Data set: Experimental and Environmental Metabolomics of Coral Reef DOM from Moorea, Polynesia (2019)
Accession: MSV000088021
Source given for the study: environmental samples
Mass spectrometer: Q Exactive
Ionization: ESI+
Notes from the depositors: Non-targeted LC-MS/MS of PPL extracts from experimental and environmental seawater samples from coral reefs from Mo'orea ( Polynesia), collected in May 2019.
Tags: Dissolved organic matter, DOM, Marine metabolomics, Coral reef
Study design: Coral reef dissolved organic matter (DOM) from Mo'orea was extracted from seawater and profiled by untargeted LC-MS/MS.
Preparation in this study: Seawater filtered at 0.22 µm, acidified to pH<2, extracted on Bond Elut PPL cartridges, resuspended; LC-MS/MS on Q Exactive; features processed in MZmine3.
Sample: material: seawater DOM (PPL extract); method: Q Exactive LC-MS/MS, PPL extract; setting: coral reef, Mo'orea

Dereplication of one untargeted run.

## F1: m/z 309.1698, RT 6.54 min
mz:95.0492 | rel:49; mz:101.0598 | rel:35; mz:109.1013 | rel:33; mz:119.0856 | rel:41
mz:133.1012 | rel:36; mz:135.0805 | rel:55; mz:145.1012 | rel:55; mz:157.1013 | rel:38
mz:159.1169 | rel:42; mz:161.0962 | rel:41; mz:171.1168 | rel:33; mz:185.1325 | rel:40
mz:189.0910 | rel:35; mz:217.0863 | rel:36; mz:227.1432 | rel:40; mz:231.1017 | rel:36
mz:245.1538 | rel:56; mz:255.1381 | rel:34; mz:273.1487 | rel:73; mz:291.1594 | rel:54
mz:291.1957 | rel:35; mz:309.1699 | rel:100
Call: Ion C17H25O5+, likely [M+H]+ of C17H24O5; structure open.
Assigned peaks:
- 309.1699 = C17H25O5+ (precursor)
- 291.1594 = C17H23O4+ (H2O lost)
- 273.1487 = C17H21O3+ (2 H2O lost)
- 255.1381 = C17H19O2+ (3 H2O lost)
- 245.1538 = C16H21O2+ (CH2O2 + H2O lost)
- 231.1017 = C14H15O3+ (C3H10O2 lost)
- 227.1432 = C16H19O+ (CH6O4 lost)
- 189.0910 = C12H13O2+ (C5H12O3 lost)
- 185.1325 = C14H17+ (C3H8O5 lost)
- 171.1168 = C13H15+ (C4H10O5 lost)
- 161.0962 = C11H13O+ (C6H12O4 lost)
- 159.1169 = C12H15+ (C5H10O5 lost)
- 157.1013 = C12H13+ (C5H12O5 lost)
- 145.1012 = C11H13+ (C6H12O5 lost)
- 135.0805 = C9H11O+ (C8H14O4 lost)
- 133.1012 = C10H13+ (C7H12O5 lost)
- 119.0856 = C9H11+ (C8H14O5 lost)
- 109.1013 = C8H13+
- 101.0598 = C5H9O2+
- 95.0492 = C6H7O+

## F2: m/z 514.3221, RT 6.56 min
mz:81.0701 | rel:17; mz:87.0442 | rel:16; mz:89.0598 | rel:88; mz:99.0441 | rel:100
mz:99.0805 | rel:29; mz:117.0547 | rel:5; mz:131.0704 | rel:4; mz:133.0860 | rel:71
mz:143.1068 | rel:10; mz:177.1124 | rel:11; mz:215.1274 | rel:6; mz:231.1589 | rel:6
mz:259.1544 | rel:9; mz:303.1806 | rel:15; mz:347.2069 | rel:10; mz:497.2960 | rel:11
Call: Ion C23H48NO11+, likely [M+NH4]+ of C23H44O11; structure open.
Assigned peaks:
- 497.2960 = C23H45O11+ (NH3 lost)
- 259.1544 = C13H23O5+
- 231.1589 = C12H23O4+
- 215.1274 = C11H19O4+
- 177.1124 = C8H17O4+
- 143.1068 = C8H15O2+
- 133.0860 = C6H13O3+
- 131.0704 = C6H11O3+
- 117.0547 = C5H9O3+
- 99.0805 = C6H11O+
- 99.0441 = C5H7O2+
- 89.0598 = C4H9O2+
- 87.0442 = C4H7O2+
- 81.0701 = C6H9+

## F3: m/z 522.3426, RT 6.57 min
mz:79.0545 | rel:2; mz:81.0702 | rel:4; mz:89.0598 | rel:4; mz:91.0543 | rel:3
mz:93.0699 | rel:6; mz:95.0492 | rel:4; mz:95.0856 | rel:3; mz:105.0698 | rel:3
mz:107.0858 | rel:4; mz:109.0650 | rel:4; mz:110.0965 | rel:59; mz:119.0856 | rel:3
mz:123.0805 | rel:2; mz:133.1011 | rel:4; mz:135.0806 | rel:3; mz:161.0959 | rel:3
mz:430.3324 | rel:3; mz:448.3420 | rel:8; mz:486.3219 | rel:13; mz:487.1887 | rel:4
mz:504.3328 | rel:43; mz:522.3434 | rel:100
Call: Ion formula C29H48NO7+; adduct and structure open.
Assigned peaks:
- 522.3434 = C29H48NO7+ (precursor)
- 504.3328 = C29H46NO6+ (H2O lost)
- 486.3219 = C29H44NO5+ (2 H2O lost)
- 448.3420 = C27H46NO4+ (C2H2O3 lost)
- 430.3324 = C27H44NO3+ (C2H4O4 lost)
- 161.0959 = C11H13O+
- 135.0806 = C9H11O+
- 133.1011 = C10H13+
- 123.0805 = C8H11O+
- 119.0856 = C9H11+
- 110.0965 = C7H12N+
- 109.0650 = C7H9O+
- 107.0858 = C8H11+
- 105.0698 = C8H9+
- 95.0856 = C7H11+
- 95.0492 = C6H7O+
- 93.0699 = C7H9+
- 91.0543 = C7H7+
- 81.0702 = C6H9+
- 79.0545 = C6H7+

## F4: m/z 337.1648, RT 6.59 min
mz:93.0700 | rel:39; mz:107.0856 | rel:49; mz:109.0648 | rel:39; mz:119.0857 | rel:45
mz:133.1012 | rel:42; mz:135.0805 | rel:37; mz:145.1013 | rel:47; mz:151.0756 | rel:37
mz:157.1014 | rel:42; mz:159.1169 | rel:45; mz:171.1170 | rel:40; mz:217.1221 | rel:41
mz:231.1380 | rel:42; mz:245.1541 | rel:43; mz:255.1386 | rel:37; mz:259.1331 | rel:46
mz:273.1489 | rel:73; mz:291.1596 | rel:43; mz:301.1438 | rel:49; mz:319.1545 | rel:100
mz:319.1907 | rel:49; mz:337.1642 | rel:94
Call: Ion formula C18H25O6+; adduct and structure open.
Assigned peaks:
- 337.1642 = C18H25O6+ (precursor)
- 319.1545 = C18H23O5+ (H2O lost)
- 301.1438 = C18H21O4+ (2 H2O lost)
- 291.1596 = C17H23O4+ (CH2O2 lost)
- 273.1489 = C17H21O3+ (CH2O2 + H2O lost)
- 259.1331 = C16H19O3+ (C2H6O3 lost)
- 255.1386 = C17H19O2+ (CH6O4 lost)
- 245.1541 = C16H21O2+ (C2H4O4 lost)
- 231.1380 = C15H19O2+ (C3H6O4 lost)
- 217.1221 = C14H17O2+ (C4H8O4 lost)
- 171.1170 = C13H15+ (C5H10O6 lost)
- 159.1169 = C12H15+ (C6H10O6 lost)
- 157.1014 = C12H13+ (C6H12O6 lost)
- 151.0756 = C9H11O2+ (C9H14O4 lost)
- 145.1013 = C11H13+ (C7H12O6 lost)
- 135.0805 = C9H11O+
- 133.1012 = C10H13+
- 119.0857 = C9H11+
- 109.0648 = C7H9O+
- 107.0856 = C8H11+
- 93.0700 = C7H9+

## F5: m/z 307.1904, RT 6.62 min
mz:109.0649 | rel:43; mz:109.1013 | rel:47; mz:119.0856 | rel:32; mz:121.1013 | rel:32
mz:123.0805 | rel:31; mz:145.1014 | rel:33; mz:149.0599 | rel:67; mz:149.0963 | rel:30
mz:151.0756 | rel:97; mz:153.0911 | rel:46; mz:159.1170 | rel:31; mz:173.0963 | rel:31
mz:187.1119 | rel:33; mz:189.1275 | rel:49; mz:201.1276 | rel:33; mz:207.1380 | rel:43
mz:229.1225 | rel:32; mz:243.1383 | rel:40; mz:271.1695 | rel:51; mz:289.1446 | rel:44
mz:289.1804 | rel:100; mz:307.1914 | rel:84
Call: Ion formula C18H27O4+; adduct and structure open.
Assigned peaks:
- 307.1914 = C18H27O4+ (precursor)
- 289.1804 = C18H25O3+ (H2O lost)
- 271.1695 = C18H23O2+ (2 H2O lost)
- 243.1383 = C16H19O2+ (C2H8O2 lost)
- 229.1225 = C15H17O2+ (C3H10O2 lost)
- 207.1380 = C13H19O2+ (C5H8O2 lost)
- 201.1276 = C14H17O+ (C4H10O3 lost)
- 189.1275 = C13H17O+ (C5H10O3 lost)
- 187.1119 = C13H15O+ (C5H12O3 lost)
- 173.0963 = C12H13O+ (C6H14O3 lost)
- 159.1170 = C12H15+ (C6H12O4 lost)
- 153.0911 = C9H13O2+ (C9H14O2 lost)
- 151.0756 = C9H11O2+ (C9H16O2 lost)
- 149.0963 = C10H13O+ (C8H14O3 lost)
- 149.0599 = C9H9O2+ (C9H18O2 lost)
- 145.1014 = C11H13+ (C7H14O4 lost)
- 123.0805 = C8H11O+ (C10H16O3 lost)
- 121.1013 = C9H13+ (C9H14O4 lost)
- 119.0856 = C9H11+ (C9H16O4 lost)
- 109.1013 = C8H13+ (C10H14O4 lost)
- 109.0649 = C7H9O+ (C11H18O3 lost)
